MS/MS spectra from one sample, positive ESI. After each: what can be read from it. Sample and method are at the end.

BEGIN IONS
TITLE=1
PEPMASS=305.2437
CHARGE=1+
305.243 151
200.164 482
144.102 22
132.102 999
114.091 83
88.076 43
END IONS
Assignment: Likely formula C15H32N2O4 ([M+H]+, ion C15H33N2O4+). Eluted at 337 s.
Peak assignments: 88.076 C4H10NO+; 114.091 C6H12NO+; 132.102 C6H14NO2+; 200.164 C11H22NO2+; 305.243 C15H33N2O4+ (precursor)

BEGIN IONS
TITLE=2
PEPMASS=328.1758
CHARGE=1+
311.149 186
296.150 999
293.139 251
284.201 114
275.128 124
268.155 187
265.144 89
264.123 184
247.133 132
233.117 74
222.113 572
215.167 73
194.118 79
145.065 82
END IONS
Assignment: Composition C16H26NO6+; not identified further. Eluted at 321 s.
Peak assignments: 145.065 C10H9O+; 194.118 C11H16NO2+; 222.113 C12H16NO3+; 233.117 C14H17O3+; 247.133 C15H19O3+; 264.123 C14H18NO4+; 265.144 C15H21O4+; 268.155 C14H22NO4+; 275.128 C16H19O4+; 293.139 C16H21O5+; 296.150 C15H22NO5+; 311.149 C16H23O6+

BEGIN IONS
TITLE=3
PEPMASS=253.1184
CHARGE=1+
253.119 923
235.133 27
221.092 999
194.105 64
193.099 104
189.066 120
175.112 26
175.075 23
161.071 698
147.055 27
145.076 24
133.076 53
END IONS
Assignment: Likely formula C12H16N2O4 ([M+H]+, ion C12H17N2O4+). Eluted at 334 s.
Possible structures for C12H16N2O4 [M+H]+ (probability): methyl 3-[5-(3-methoxy-3-oxopropyl)pyrazin-2-yl]propanoate, COC(=O)CCc1cnc(CCC(=O)OC)cn1, p=11%; something else, p=89%
Peak assignments: 133.076 C8H9N2+; 161.071 C9H9N2O+; 189.066 C10H9N2O2+; 221.092 C11H13N2O3+; 253.119 C12H17N2O4+ (precursor)

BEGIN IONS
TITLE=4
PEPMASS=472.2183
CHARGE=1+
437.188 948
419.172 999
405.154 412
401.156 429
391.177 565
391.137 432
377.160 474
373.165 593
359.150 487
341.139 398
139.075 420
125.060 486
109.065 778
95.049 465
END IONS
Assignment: Likely formula C22H30O10 ([M+NH4]+, ion C22H34NO10+). Eluted at 328 s.
Possible structures for C22H30O10 [M+NH4]+ (probability): COC(C)=C1C(=O)OC2(C1OC)C1OC1C1(O)C3C(=O)OC(C3C(C)(C)O)C(OC)C12C, p=10%; something else, p=90%
Peak assignments: 95.049 C6H7O+; 109.065 C7H9O+; 125.060 C7H9O2+; 139.075 C8H11O2+; 341.139 C20H21O5+; 359.150 C20H23O6+; 373.165 C21H25O6+; 377.160 C20H25O7+; 391.177 C21H27O7+; 405.154 C21H25O8+; 419.172 C22H27O8+

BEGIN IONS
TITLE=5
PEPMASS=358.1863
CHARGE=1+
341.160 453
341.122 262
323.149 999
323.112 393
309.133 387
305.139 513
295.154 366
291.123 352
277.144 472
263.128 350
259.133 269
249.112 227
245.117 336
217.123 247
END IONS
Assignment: Likely formula C17H24O7 ([M+NH4]+, ion C17H28NO7+). Class: Prenol lipids. Eluted at 337 s.
Peak assignments: 217.123 C14H17O2+; 245.117 C15H17O3+; 249.112 C14H17O4+; 259.133 C16H19O3+; 263.128 C15H19O4+; 277.144 C16H21O4+; 291.123 C16H19O5+; 295.154 C16H23O5+; 305.139 C17H21O5+; 309.133 C16H21O6+; 323.149 C17H23O6+; 341.160 C17H25O7+

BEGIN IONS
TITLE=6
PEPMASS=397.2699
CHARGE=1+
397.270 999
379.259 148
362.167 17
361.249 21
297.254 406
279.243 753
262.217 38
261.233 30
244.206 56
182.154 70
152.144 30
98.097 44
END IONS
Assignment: Likely formula C21H36N2O5 ([M+H]+, ion C21H37N2O5+). Eluted at 344 s.
Peak assignments: 98.097 C6H12N+; 182.154 C11H20NO+; 244.206 C17H26N+; 262.217 C17H28NO+; 279.243 C17H31N2O+; 297.254 C17H33N2O2+; 379.259 C21H35N2O4+; 397.270 C21H37N2O5+ (precursor)

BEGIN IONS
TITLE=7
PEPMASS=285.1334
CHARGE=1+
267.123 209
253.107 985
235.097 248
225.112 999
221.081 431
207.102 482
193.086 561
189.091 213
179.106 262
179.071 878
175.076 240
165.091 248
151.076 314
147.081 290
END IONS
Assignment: Likely formula C14H20O6 ([M+H]+, ion C14H21O6+). Eluted at 351 s.
Peak assignments: 147.081 C10H11O+; 151.076 C9H11O2+; 165.091 C10H13O2+; 175.076 C11H11O2+; 179.071 C10H11O3+; 179.106 C11H15O2+; 189.091 C12H13O2+; 193.086 C11H13O3+; 207.102 C12H15O3+; 221.081 C12H13O4+; 225.112 C12H17O4+; 235.097 C13H15O4+; 253.107 C13H17O5+; 267.123 C14H19O5+

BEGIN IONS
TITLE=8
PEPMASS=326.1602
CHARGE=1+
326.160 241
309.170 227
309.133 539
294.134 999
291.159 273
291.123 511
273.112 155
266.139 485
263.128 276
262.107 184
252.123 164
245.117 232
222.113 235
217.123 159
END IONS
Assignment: Composition C16H24NO6+; not identified further. Eluted at 348 s.
Peak assignments: 217.123 C14H17O2+; 222.113 C12H16NO3+; 245.117 C15H17O3+; 252.123 C13H18NO4+; 262.107 C14H16NO4+; 263.128 C15H19O4+; 266.139 C14H20NO4+; 273.112 C16H17O4+; 291.123 C16H19O5+; 294.134 C15H20NO5+; 309.133 C16H21O6+; 326.160 C16H24NO6+ (precursor)

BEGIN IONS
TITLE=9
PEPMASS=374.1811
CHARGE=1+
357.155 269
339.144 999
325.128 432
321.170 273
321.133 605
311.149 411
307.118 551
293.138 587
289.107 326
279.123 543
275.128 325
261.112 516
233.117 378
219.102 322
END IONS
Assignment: Likely formula C17H24O8 ([M+NH4]+, ion C17H28NO8+). Eluted at 338 s.
Peak assignments: 233.117 C14H17O3+; 261.112 C15H17O4+; 275.128 C16H19O4+; 279.123 C15H19O5+; 289.107 C16H17O5+; 293.138 C16H21O5+; 307.118 C16H19O6+; 311.149 C16H23O6+; 321.133 C17H21O6+; 325.128 C16H21O7+; 339.144 C17H23O7+; 357.155 C17H25O8+

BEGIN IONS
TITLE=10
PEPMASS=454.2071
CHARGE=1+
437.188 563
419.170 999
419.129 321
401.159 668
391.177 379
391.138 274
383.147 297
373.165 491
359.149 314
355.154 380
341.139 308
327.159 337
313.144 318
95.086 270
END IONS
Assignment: Composition C22H32NO9+; not identified further. Class: Prenol lipids. Eluted at 325 s.
Peak assignments: 95.086 C7H11+; 313.144 C19H21O4+; 327.159 C20H23O4+; 341.139 C20H21O5+; 355.154 C21H23O5+; 359.149 C20H23O6+; 373.165 C21H25O6+; 391.177 C21H27O7+; 401.159 C22H25O7+; 419.170 C22H27O8+

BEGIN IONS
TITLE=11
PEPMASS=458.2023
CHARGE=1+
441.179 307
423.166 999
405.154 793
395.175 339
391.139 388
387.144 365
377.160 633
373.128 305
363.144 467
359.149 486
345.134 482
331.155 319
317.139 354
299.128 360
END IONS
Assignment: Likely formula C21H28O10 ([M+NH4]+, ion C21H32NO10+). Eluted at 319 s.
Peak assignments: 299.128 C18H19O4+; 317.139 C18H21O5+; 331.155 C19H23O5+; 345.134 C19H21O6+; 359.149 C20H23O6+; 363.144 C19H23O7+; 373.128 C20H21O7+; 377.160 C20H25O7+; 387.144 C21H23O7+; 391.139 C20H23O8+; 405.154 C21H25O8+; 423.166 C21H27O9+

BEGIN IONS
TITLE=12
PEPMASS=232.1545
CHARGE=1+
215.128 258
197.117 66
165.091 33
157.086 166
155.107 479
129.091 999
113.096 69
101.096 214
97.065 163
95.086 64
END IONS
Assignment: Composition C11H22NO4+; not identified further. Eluted at 349 s.
Peak assignments: 95.086 C7H11+; 97.065 C6H9O+; 101.096 C6H13O+; 113.096 C7H13O+; 129.091 C7H13O2+; 155.107 C9H15O2+; 157.086 C8H13O3+; 197.117 C11H17O3+; 215.128 C11H19O4+

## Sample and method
Source given for the study: Ocean Environmental Samples
Instrument: Q Exactive
Method: Q Exactive LC-MS
Data set: 220420 PlumesBlooms EnvMetabOrbi
Keywords: Ocean
Repository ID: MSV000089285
